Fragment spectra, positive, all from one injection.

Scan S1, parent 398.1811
89.060 | 21 [C4H9O2+]; 117.055 | 42 [C5H9O3+]; 229.123 | 20 [C15H17O2+ (C4H11NO6 lost)]; 257.117 | 22 [C16H17O3+ (C3H11NO5 lost)]; 266.107 | 23; 271.133 | 26 [C17H19O3+ (C2H9NO5 lost)]; 275.128 | 17 [C16H19O4+ (C3H9NO4 lost)]; 285.113 | 18 [C17H17O4+ (C2H11NO4 lost)]; 289.144 | 21 [C17H21O4+ (C2H7NO4 lost)]; 299.128 | 30 [C18H19O4+ (CH9NO4 lost)]; 303.123 | 24 [C17H19O5+ (C2H9NO3 lost)]; 317.139 | 53 [C18H21O5+ (CH7NO3 lost)]; 321.134 | 17 [C17H21O6+ (C2H7NO2 lost)]; 327.123 | 16 [C19H19O5+ (H9NO3 lost)]; 331.118 | 17 [C18H19O6+ (CH9NO2 lost)]; 335.150 | 38 [C18H23O6+ (CH5NO2 lost)]; 345.133 | 54 [C19H21O6+ (2 H2O + NH3 lost)]; 345.170 | 21; 363.144 | 100 [C19H23O7+ (H2O + NH3 lost)]; 363.182 | 20; 381.155 | 67 [C19H25O8+ (NH3 lost)]; 398.181 | 17 [C19H28NO8+ (precursor)]
Which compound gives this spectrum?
The ion is C19H28NO8+. (p = 1.00). Retention time: 293 s.

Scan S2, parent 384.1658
99.044 | 9 [C5H7O2+]; 117.055 | 100 [C5H9O3+]; 120.081 | 15; 129.055 | 31 [C6H9O3+]; 215.108 | 9 [C14H15O2+ (C4H11NO6 lost)]; 229.123 | 9 [C15H17O2+ (C3H9NO6 lost)]; 243.102 | 11 [C15H15O3+ (C3H11NO5 lost)]; 257.118 | 11 [C16H17O3+ (C2H9NO5 lost)]; 275.129 | 12 [C16H19O4+ (C2H7NO4 lost)]; 285.113 | 10 [C17H17O4+ (CH9NO4 lost)]; 285.149 | 12; 289.108 | 12 [C16H17O5+ (C2H9NO3 lost)]; 303.123 | 27 [C17H19O5+ (CH7NO3 lost)]; 303.160 | 15; 321.134 | 22 [C17H21O6+ (CH5NO2 lost)]; 331.118 | 19 [C18H19O6+ (2 H2O + NH3 lost)]; 331.155 | 19; 349.129 | 48 [C18H21O7+ (H2O + NH3 lost)]; 349.166 | 22; 367.140 | 32 [C18H23O8+ (NH3 lost)]; 367.177 | 12; 384.167 | 10 [C18H26NO8+ (precursor)]
What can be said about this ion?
C18H26NO8+; most likely C18H22O8 as [M+NH4]+. No structure assigned. (p = 0.94). Retention time: 287 s.

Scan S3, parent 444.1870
83.049 | 4 [C5H7O+]; 87.044 | 5 [C4H7O2+]; 89.060 | 24 [C4H9O2+]; 99.044 | 4; 101.060 | 4; 103.039 | 16 [C4H7O3+]; 117.055 | 9 [C5H9O3+]; 127.076 | 100 [C7H11O2+]; 131.070 | 24 [C6H11O3+]; 133.086 | 14 [C6H13O3+]; 177.113 | 4 [C8H17O4+]; 285.113 | 4 [C17H17O4+ (C3H13NO6 lost)]; 303.123 | 4 [C17H19O5+ (C3H11NO5 lost)]; 317.139 | 4 [C18H21O5+ (C2H9NO5 lost)]; 331.118 | 5 [C18H19O6+ (C2H11NO4 lost)]; 345.134 | 5 [C19H21O6+ (CH9NO4 lost)]; 349.129 | 5 [C18H21O7+ (C2H9NO3 lost)]; 363.144 | 7 [C19H23O7+ (CH7NO3 lost)]; 377.124 | 4 [C19H21O8+ (CH9NO2 lost)]; 381.155 | 4 [C19H25O8+ (CH5NO2 lost)]; 391.139 | 8 [C20H23O8+ (2 H2O + NH3 lost)]; 409.150 | 10 [C20H25O9+ (H2O + NH3 lost)]
Best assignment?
C20H30NO10+; most likely C20H26O10 as [M+NH4]+. No structure assigned. (p = 0.95). Retention time: 288 s.

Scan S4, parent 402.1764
86.097 | 39; 176.092 | 48 [C7H14NO4+]; 215.107 | 27 [C14H15O2+ (C4H13NO7 lost)]; 233.117 | 24 [C14H17O3+ (C4H11NO6 lost)]; 243.102 | 34 [C15H15O3+ (C3H13NO6 lost)]; 247.097 | 25; 261.113 | 40 [C15H17O4+ (C3H11NO5 lost)]; 275.128 | 31 [C16H19O4+ (C2H9NO5 lost)]; 289.107 | 45 [C16H17O5+ (C2H11NO4 lost)]; 303.123 | 42 [C17H19O5+ (CH9NO4 lost)]; 307.118 | 48 [C16H19O6+ (C2H9NO3 lost)]; 317.102 | 25 [C17H17O6+ (CH11NO3 lost)]; 321.134 | 64 [C17H21O6+ (CH7NO3 lost)]; 325.129 | 26 [C16H21O7+ (C2H7NO2 lost)]; 331.118 | 25 [C18H19O6+ (H9NO3 lost)]; 335.113 | 38 [C17H19O7+ (CH9NO2 lost)]; 339.144 | 43 [C17H23O7+ (CH5NO2 lost)]; 349.128 | 69 [C18H21O7+ (2 H2O + NH3 lost)]; 349.166 | 32; 353.124 | 30 [C17H21O8+ (CH7NO lost)]; 367.139 | 100 [C18H23O8+ (H2O + NH3 lost)]; 385.150 | 38 [C18H25O9+ (NH3 lost)]
Identity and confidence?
The ion is C18H28NO9+. (p = 1.00). Retention time: 286 s.

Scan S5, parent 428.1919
89.060 | 30 [C4H9O2+]; 125.060 | 29 [C7H9O2+]; 185.081 | 39 [C9H13O4+]; 199.096 | 85 [C10H15O4+]; 269.118 | 28 [C17H17O3+ (C3H13NO6 lost)]; 273.112 | 25; 287.128 | 34 [C17H19O4+ (C3H11NO5 lost)]; 297.112 | 25 [C18H17O4+ (C2H13NO5 lost)]; 301.144 | 34 [C18H21O4+ (C2H9NO5 lost)]; 315.123 | 41 [C18H19O5+ (C2H11NO4 lost)]; 329.139 | 46 [C19H21O5+ (CH9NO4 lost)]; 333.134 | 38 [C18H21O6+ (C2H9NO3 lost)]; 347.112 | 28 [C18H19O7+ (C2H11NO2 lost)]; 347.149 | 57 [C19H23O6+ (CH7NO3 lost)]; 357.134 | 33 [C20H21O6+ (H9NO3 lost)]; 361.129 | 26 [C19H21O7+ (CH9NO2 lost)]; 365.123 | 27 [C18H21O8+ (C2H9NO lost)]; 365.161 | 35 [C19H25O7+ (CH5NO2 lost)]; 375.144 | 77 [C20H23O7+ (2 H2O + NH3 lost)]; 393.116 | 42; 393.155 | 100 [C20H25O8+ (H2O + NH3 lost)]; 411.166 | 44 [C20H27O9+ (NH3 lost)]
Which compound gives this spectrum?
C20H30NO9+; most likely C20H26O9 as [M+NH4]+. No structure assigned. (p = 0.97). Retention time: 285 s.

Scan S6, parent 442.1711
89.060 | 50 [C4H9O2+]; 99.044 | 51 [C5H7O2+]; 133.086 | 54 [C6H13O3+]; 137.060 | 100 [C8H9O2+]; 184.074 | 24 [C9H12O4+•]; 187.097 | 35 [C9H15O4+]; 199.096 | 31 [C10H15O4+]; 213.112 | 61 [C11H17O4+]; 315.123 | 22 [C18H19O5+ (C2H9NO5 lost)]; 329.102 | 22 [C18H17O6+ (C2H11NO4 lost)]; 329.139 | 30 [C19H21O5+ (CH7NO5 lost)]; 343.155 | 28; 347.112 | 25 [C18H19O7+ (C2H9NO3 lost)]; 347.150 | 24 [C19H23O6+ (CH5NO4 lost)]; 361.128 | 34 [C19H21O7+ (CH7NO3 lost)]; 361.165 | 32; 379.139 | 29 [C19H23O8+ (CH5NO2 lost)]; 389.122 | 27; 389.161 | 43; 407.133 | 56; 407.172 | 48; 425.142 | 23
Which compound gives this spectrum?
The ion is C20H28NO10+. (p = 1.00). Retention time: 298 s.

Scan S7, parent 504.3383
79.054 | 3; 81.070 | 17 [C6H9+]; 83.086 | 3; 85.065 | 3; 87.044 | 19 [C4H7O2+]; 89.060 | 100 [C4H9O2+]; 99.081 | 36 [C6H11O+]; 107.070 | 2; 131.070 | 4; 133.086 | 64 [C6H13O3+]; 141.091 | 3; 143.107 | 25 [C8H15O2+]; 160.112 | 3; 177.112 | 16 [C8H17O4+]; 187.133 | 7 [C10H19O3+]; 221.138 | 3; 239.149 | 3; 283.175 | 7 [C12H27O7+]; 327.201 | 5 [C14H31O8+ (C8H19NO3 lost)]; 469.299 | 2; 472.270 | 11; 487.312 | 31 [C22H47O11+ (NH3 lost)]
What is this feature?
C22H50NO11+; most likely C22H46O11 as [M+NH4]+. No structure assigned. Likely class: Organooxygen compounds. (p = 0.98). Retention time: 290 s.

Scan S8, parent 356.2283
81.070 | 4; 89.060 | 11 [C4H9O2+]; 109.065 | 3; 117.055 | 100 [C5H9O3+]; 131.070 | 16 [C6H11O3+]; 133.086 | 10 [C6H13O3+]; 141.091 | 8 [C8H13O2+]; 142.095 | 5; 161.081 | 11 [C7H13O4+ (C8H21NO4 lost)]; 215.107 | 2; 229.122 | 2; 257.118 | 2; 261.112 | 3; 275.128 | 5; 288.200 | 2; 293.138 | 4; 303.122 | 4; 303.159 | 2; 321.133 | 9; 321.169 | 2; 339.143 | 7; 339.200 | 2
Identity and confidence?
C15H34NO8+; most likely C15H30O8 as [M+NH4]+. No structure assigned. (p = 0.95). Retention time: 292 s.

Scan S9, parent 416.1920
113.060 | 51 [C6H9O2+]; 229.123 | 32; 257.117 | 41 [C16H17O3+ (C3H13NO6 lost)]; 261.113 | 35; 275.128 | 42 [C16H19O4+ (C3H11NO5 lost)]; 285.112 | 35 [C17H17O4+ (C2H13NO5 lost)]; 289.107 | 35 [C16H17O5+ (C3H13NO4 lost)]; 303.123 | 59 [C17H19O5+ (C2H11NO4 lost)]; 317.139 | 57 [C18H21O5+ (CH9NO4 lost)]; 321.097 | 38 [C16H17O7+ (C3H13NO2 lost)]; 321.134 | 51 [C17H21O6+ (C2H9NO3 lost)]; 331.118 | 39 [C18H19O6+ (CH11NO3 lost)]; 335.113 | 44 [C17H19O7+ (C2H11NO2 lost)]; 335.149 | 69 [C18H23O6+ (CH7NO3 lost)]; 345.133 | 37 [C19H21O6+ (H9NO3 lost)]; 349.129 | 47 [C18H21O7+ (CH9NO2 lost)]; 353.160 | 37 [C18H25O7+ (CH5NO2 lost)]; 363.144 | 90 [C19H23O7+ (2 H2O + NH3 lost)]; 367.140 | 33; 381.116 | 53; 381.155 | 100 [C19H25O8+ (H2O + NH3 lost)]; 399.166 | 33 [C19H27O9+ (NH3 lost)]
Which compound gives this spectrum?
C19H30NO9+; most likely C19H26O9 as [M+NH4]+. No structure assigned. (p = 0.95). Retention time: 291 s.

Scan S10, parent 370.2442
89.060 | 44 [C4H9O2+]; 99.044 | 7 [C5H7O2+]; 113.060 | 8 [C6H9O2+]; 117.055 | 15 [C5H9O3+]; 133.086 | 62 [C6H13O3+]; 141.091 | 100 [C8H13O2+]; 229.123 | 7; 243.138 | 6; 261.113 | 7; 271.133 | 9; 275.092 | 6; 275.128 | 6; 289.108 | 11; 289.144 | 16; 307.118 | 10; 307.154 | 10; 317.102 | 6; 317.139 | 17; 335.112 | 20; 335.150 | 26; 353.123 | 14; 353.160 | 19
Identity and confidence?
C16H36NO8+; most likely C16H32O8 as [M+NH4]+. No structure assigned. (p = 0.92). Retention time: 289 s.

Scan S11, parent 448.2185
81.070 | 13 [C6H9+]; 107.049 | 7 [C7H7O+]; 109.065 | 13 [C7H9O+]; 111.044 | 21 [C6H7O2+]; 121.065 | 7 [C8H9O+]; 127.076 | 8 [C7H11O2+]; 135.044 | 9 [C8H7O2+]; 137.060 | 45 [C8H9O2+]; 149.060 | 16 [C9H9O2+]; 153.055 | 6 [C8H9O3+]; 155.070 | 76 [C8H11O3+]; 167.071 | 22 [C9H11O3+]; 177.055 | 10 [C10H9O3+]; 195.065 | 32 [C10H11O4+]; 213.075 | 11 [C10H13O5+]; 227.091 | 30 [C11H15O5+]; 245.102 | 100 [C11H17O6+]; 349.129 | 10 [C18H21O7+ (C2H13NO3 lost)]; 363.145 | 11 [C19H23O7+ (CH11NO3 lost)]; 367.138 | 8 [C18H23O8+ (C2H11NO2 lost)]; 381.156 | 19; 399.167 | 14
Best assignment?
C20H34NO10+; most likely C20H30O10 as [M+NH4]+. No structure assigned. (p = 0.94). Retention time: 291 s.

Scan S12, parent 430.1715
89.060 | 79 [C4H9O2+]; 133.086 | 63 [C6H13O3+]; 257.118 | 32 [C16H17O3+ (C3H11NO7 lost)]; 271.097 | 33 [C16H15O4+ (C3H13NO6 lost)]; 289.107 | 48 [C16H17O5+ (C3H11NO5 lost)]; 303.123 | 41 [C17H19O5+ (C2H9NO5 lost)]; 317.102 | 51 [C17H17O6+ (C2H11NO4 lost)]; 317.139 | 36 [C18H21O5+ (CH7NO5 lost)]; 331.118 | 41 [C18H19O6+ (CH9NO4 lost)]; 331.154 | 43; 335.113 | 50 [C17H19O7+ (C2H9NO3 lost)]; 349.128 | 76 [C18H21O7+ (CH7NO3 lost)]; 349.166 | 33; 359.150 | 35; 363.107 | 45 [C18H19O8+ (CH9NO2 lost)]; 367.139 | 43 [C18H23O8+ (CH5NO2 lost)]; 377.122 | 65 [C19H21O8+ (2 H2O + NH3 lost)]; 377.161 | 62; 381.119 | 33 [C18H21O9+ (CH7NO lost)]; 395.133 | 100 [C19H23O9+ (H2O + NH3 lost)]; 395.172 | 62; 413.138 | 33
Best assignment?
C19H28NO10+; most likely C19H24O10 as [M+NH4]+. No structure assigned. (p = 0.97). Retention time: 286 s.

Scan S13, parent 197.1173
81.070 | 3 [C6H9+ (C5H8O3 lost)]; 83.049 | 3 [C5H7O+ (C6H10O2 lost)]; 91.054 | 5 [C7H7+ (C4H10O3 lost)]; 93.070 | 11 [C7H9+ (C4H8O3 lost)]; 95.049 | 3 [C6H7O+ (C5H10O2 lost)]; 105.070 | 7 [C8H9+ (C3H8O3 lost)]; 107.086 | 36 [C8H11+ (C3H6O3 lost)]; 109.065 | 5 [C7H9O+ (C4H8O2 lost)]; 109.101 | 4 [C8H13+ (C3H4O3 lost)]; 119.086 | 5 [C9H11+ (C2H6O3 lost)]; 121.065 | 5 [C8H9O+ (C3H8O2 lost)]; 123.044 | 2 [C7H7O2+ (C4H10O lost)]; 123.081 | 3 [C8H11O+ (C3H6O2 lost)]; 133.101 | 35 [C10H13+ (CH2O2 + H2O lost)]; 135.117 | 55 [C10H15+ (CH2O3 lost)]; 137.060 | 7 [C8H9O2+ (C3H8O lost)]; 137.096 | 7 [C9H13O+ (C2H4O2 lost)]; 151.112 | 5 [C10H15O+ (CH2O2 lost)]; 161.096 | 30 [C11H13O+ (2 H2O lost)]; 165.055 | 6; 179.107 | 100 [C11H15O2+ (H2O lost)]; 197.117 | 97 [C11H17O3+ (precursor)]
Which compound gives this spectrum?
Putatively Loliolide (C11H16O3, [M+H]+): CC1(C)CC(O)CC2(C)OC(=O)C=C12. Compound class: Organoheterocyclic compounds > Benzofurans. Retention time: 294 s.

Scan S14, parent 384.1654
87.044 | 30 [C4H7O2+]; 89.060 | 49 [C4H9O2+]; 133.086 | 33 [C6H13O3+]; 215.107 | 21 [C14H15O2+ (C4H11NO6 lost)]; 229.122 | 21 [C15H17O2+ (C3H9NO6 lost)]; 243.102 | 24 [C15H15O3+ (C3H11NO5 lost)]; 257.117 | 25 [C16H17O3+ (C2H9NO5 lost)]; 261.112 | 20 [C15H17O4+ (C3H9NO4 lost)]; 275.128 | 28 [C16H19O4+ (C2H7NO4 lost)]; 285.112 | 23 [C17H17O4+ (CH9NO4 lost)]; 285.149 | 22; 289.107 | 28 [C16H17O5+ (C2H9NO3 lost)]; 303.123 | 51 [C17H19O5+ (CH7NO3 lost)]; 303.159 | 29; 321.133 | 52 [C17H21O6+ (CH5NO2 lost)]; 331.117 | 45 [C18H19O6+ (2 H2O + NH3 lost)]; 331.155 | 44; 335.111 | 26; 349.128 | 100 [C18H21O7+ (H2O + NH3 lost)]; 349.166 | 57; 367.139 | 76 [C18H23O8+ (NH3 lost)]; 367.177 | 28
Annotation?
C18H26NO8+; most likely C18H22O8 as [M+NH4]+. No structure assigned. (p = 0.97). Retention time: 293 s.

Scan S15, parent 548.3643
81.070 | 14 [C6H9+]; 83.086 | 2; 85.065 | 3; 87.044 | 20 [C4H7O2+]; 89.060 | 100 [C4H9O2+]; 99.081 | 35 [C6H11O+]; 103.076 | 3; 107.070 | 4; 113.096 | 3; 131.070 | 4; 133.086 | 63 [C6H13O3+]; 141.091 | 2; 143.107 | 14 [C8H15O2+]; 177.112 | 15 [C8H17O4+]; 187.133 | 11 [C10H19O3+]; 221.139 | 2; 283.176 | 2; 327.202 | 6 [C14H31O8+]; 371.228 | 2; 531.338 | 18 [C24H51O12+ (NH3 lost)]
Best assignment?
C24H54NO12+; most likely C24H50O12 as [M+NH4]+. No structure assigned. Likely class: Organooxygen compounds. (p = 0.99). Retention time: 300 s.

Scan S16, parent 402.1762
84.081 | 32; 89.060 | 87 [C4H9O2+]; 113.060 | 32 [C6H9O2+]; 117.055 | 74 [C5H9O3+]; 133.086 | 46 [C6H13O3+]; 247.097 | 28; 261.112 | 39 [C15H17O4+ (C3H11NO5 lost)]; 275.128 | 36 [C16H19O4+ (C2H9NO5 lost)]; 289.107 | 48 [C16H17O5+ (C2H11NO4 lost)]; 303.123 | 44 [C17H19O5+ (CH9NO4 lost)]; 307.118 | 56 [C16H19O6+ (C2H9NO3 lost)]; 317.102 | 27 [C17H17O6+ (CH11NO3 lost)]; 321.133 | 72 [C17H21O6+ (CH7NO3 lost)]; 325.128 | 28 [C16H21O7+ (C2H7NO2 lost)]; 335.113 | 47 [C17H19O7+ (CH9NO2 lost)]; 339.144 | 50 [C17H23O7+ (CH5NO2 lost)]; 349.128 | 71 [C18H21O7+ (2 H2O + NH3 lost)]; 349.165 | 32; 353.124 | 38 [C17H21O8+ (CH7NO lost)]; 367.139 | 100 [C18H23O8+ (H2O + NH3 lost)]; 385.148 | 38; 393.763 | 45
Annotation?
The ion is C18H28NO9+. (p = 1.00). Retention time: 292 s.

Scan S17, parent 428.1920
117.055 | 82 [C5H9O3+]; 171.065 | 100 [C8H11O4+]; 269.117 | 23 [C17H17O3+ (C3H13NO6 lost)]; 273.112 | 21; 287.128 | 28 [C17H19O4+ (C3H11NO5 lost)]; 297.112 | 20 [C18H17O4+ (C2H13NO5 lost)]; 301.144 | 26 [C18H21O4+ (C2H9NO5 lost)]; 315.123 | 35 [C18H19O5+ (C2H11NO4 lost)]; 329.139 | 40 [C19H21O5+ (CH9NO4 lost)]; 333.134 | 31 [C18H21O6+ (C2H9NO3 lost)]; 347.112 | 24 [C18H19O7+ (C2H11NO2 lost)]; 347.149 | 47 [C19H23O6+ (CH7NO3 lost)]; 351.144 | 19 [C18H23O7+ (C2H7NO2 lost)]; 357.133 | 23 [C20H21O6+ (H9NO3 lost)]; 361.129 | 22 [C19H21O7+ (CH9NO2 lost)]; 365.123 | 19 [C18H21O8+ (C2H9NO lost)]; 365.160 | 28 [C19H25O7+ (CH5NO2 lost)]; 375.144 | 58 [C20H23O7+ (2 H2O + NH3 lost)]; 379.140 | 19 [C19H23O8+ (CH7NO lost)]; 393.116 | 30; 393.155 | 80 [C20H25O8+ (H2O + NH3 lost)]; 411.170 | 37
Best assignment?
C20H30NO9+; most likely C20H26O9 as [M+NH4]+. No structure assigned. (p = 0.98). Retention time: 291 s.

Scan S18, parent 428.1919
97.065 | 27 [C6H9O+]; 117.055 | 80 [C5H9O3+]; 125.060 | 34 [C7H9O2+]; 129.055 | 35 [C6H9O3+]; 129.091 | 34 [C7H13O2+]; 157.086 | 36 [C8H13O3+]; 269.117 | 31 [C17H17O3+ (C3H13NO6 lost)]; 273.112 | 26; 287.128 | 36 [C17H19O4+ (C3H11NO5 lost)]; 301.144 | 31 [C18H21O4+ (C2H9NO5 lost)]; 315.123 | 40 [C18H19O5+ (C2H11NO4 lost)]; 329.139 | 44 [C19H21O5+ (CH9NO4 lost)]; 333.134 | 41 [C18H21O6+ (C2H9NO3 lost)]; 347.149 | 59 [C19H23O6+ (CH7NO3 lost)]; 357.133 | 26 [C20H21O6+ (H9NO3 lost)]; 361.129 | 32 [C19H21O7+ (CH9NO2 lost)]; 365.160 | 34 [C19H25O7+ (CH5NO2 lost)]; 375.144 | 66 [C20H23O7+ (2 H2O + NH3 lost)]; 379.140 | 27; 393.116 | 30; 393.155 | 100 [C20H25O8+ (H2O + NH3 lost)]; 411.170 | 47
Annotation?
C20H30NO9+; most likely C20H26O9 as [M+NH4]+. No structure assigned. (p = 0.95). Retention time: 297 s.

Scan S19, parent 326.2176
87.044 | 6 [C4H7O2+]; 89.060 | 12 [C4H9O2+]; 99.044 | 4 [C5H7O2+]; 101.060 | 12 [C5H9O2+]; 115.075 | 3; 117.055 | 15 [C5H9O3+]; 131.070 | 15 [C6H11O3+ (C8H21NO4 lost)]; 133.086 | 8 [C6H13O3+ (C8H19NO4 lost)]; 141.091 | 100 [C8H13O2+ (C6H19NO5 lost)]; 177.112 | 2; 276.123 | 4; 291.125 | 4; 291.181 | 9 [C14H27O6+ (H2O + NH3 lost)]; 294.134 | 2; 309.132 | 4
What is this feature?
C14H32NO7+; most likely C14H28O7 as [M+NH4]+. No structure assigned. (p = 0.97). Retention time: 299 s.
Chance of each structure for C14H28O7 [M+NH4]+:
  CC(O)CCCC(=O)OCCOCCOCCOCCO (in silico), p=0.06
  O=C(CCCCCO)OCCOCCOCCOCCO, p=0.05
  CCCC(O)CC(=O)OCCOCCOCCOCCO (in silico), p=0.03
  not listed, p=0.86

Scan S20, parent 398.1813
89.060 | 18 [C4H9O2+]; 99.044 | 16 [C5H7O2+]; 117.055 | 100 [C5H9O3+]; 171.066 | 39 [C8H11O4+]; 185.081 | 33 [C9H13O4+]; 229.122 | 20 [C15H17O2+ (C4H11NO6 lost)]; 257.118 | 24 [C16H17O3+ (C3H11NO5 lost)]; 271.133 | 25 [C17H19O3+ (C2H9NO5 lost)]; 275.128 | 19 [C16H19O4+ (C3H9NO4 lost)]; 285.113 | 20 [C17H17O4+ (C2H11NO4 lost)]; 289.144 | 23 [C17H21O4+ (C2H7NO4 lost)]; 299.129 | 27 [C18H19O4+ (CH9NO4 lost)]; 303.123 | 29 [C17H19O5+ (C2H9NO3 lost)]; 317.139 | 56 [C18H21O5+ (CH7NO3 lost)]; 331.118 | 15 [C18H19O6+ (CH9NO2 lost)]; 335.150 | 40 [C18H23O6+ (CH5NO2 lost)]; 345.134 | 50 [C19H21O6+ (2 H2O + NH3 lost)]; 345.171 | 25; 349.130 | 19 [C18H21O7+ (CH7NO lost)]; 363.145 | 96 [C19H23O7+ (H2O + NH3 lost)]; 363.182 | 22; 381.155 | 64 [C19H25O8+ (NH3 lost)]
Best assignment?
C19H28NO8+; most likely C19H24O8 as [M+NH4]+. No structure assigned. (p = 0.95). Retention time: 299 s.

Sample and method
Source given for the study: Ocean Environmental Samples
Instrument: Q Exactive
Run details: method: Q Exactive
Project: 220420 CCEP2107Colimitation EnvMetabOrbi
